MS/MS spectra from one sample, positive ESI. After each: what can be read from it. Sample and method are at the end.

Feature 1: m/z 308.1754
308.175/100 C19H22N3O+ (precursor)
266.128/30 C16H16N3O+ (loss of C3H6)
126.128/4 C8H16N+ (loss of C11H6N2O)
265.122/3
267.133/3
249.103/2 C16H13N2O+ (loss of C3H9N)
135.109/2
ID: Likely formula C19H21N3O ([M+H]+, ion C19H22N3O+). (p = 0.78). Observed at 193 s.

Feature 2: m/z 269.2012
226.147/100 C15H18N2+•
227.150/20
269.201/12 C18H25N2+ (precursor)
211.123/12 C14H15N2+ (loss of C4H10)
ID: Likely formula C18H24N2 ([M+H]+, ion C18H25N2+). (p = 1.00). Observed at 202 s.
Ranked candidates for C18H24N2 [M+H]+: 4-N-phenyl-1-N,4-N-di(propan-2-yl)benzene-1,4-diamine, CC(C)Nc1ccc(N(c2ccccc2)C(C)C)cc1: 0.22; N-propan-2-yl-4-[4-(propan-2-ylamino)phenyl]aniline, CC(C)Nc1ccc(-c2ccc(NC(C)C)cc2)cc1: 0.03; not listed: 0.75

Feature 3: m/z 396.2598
217.107/100 C10H17O5+ (loss of C8H21NO3)
163.133/78 C8H19O3+
155.070/69 C8H11O3+
173.081/57 C8H13O4+
89.060/47 C4H9O2+
107.070/35 C4H11O3+
261.133/30
111.044/28 C6H7O2+
145.122/22 C8H17O2+
218.110/8
101.096/7 C6H13O+
57.070/7 C4H9+
157.086/6 C8H13O3+
192.940/5
55.055/5 C4H7+
199.096/5 C10H15O4+ (loss of C8H23NO4)
164.137/5
174.084/4
299.976/4
156.073/4
129.055/3
121.130/3
ID: Likely formula C18H34O8 ([M+NH4]+, ion C18H38NO8+). (p = 0.99). Observed at 234 s.
Ranked candidates for C18H34O8 [M+NH4]+: CCCCOCCOCCOC(=O)CCCCC(=O)OCCOCCO (in silico): 0.19; not listed: 0.81

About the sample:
Instrument: Q Exactive
Study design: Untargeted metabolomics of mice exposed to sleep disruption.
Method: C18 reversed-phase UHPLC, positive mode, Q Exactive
Run type: blank
Data set: ONR MouseStudy
Tags: Sleep disruption
MassIVE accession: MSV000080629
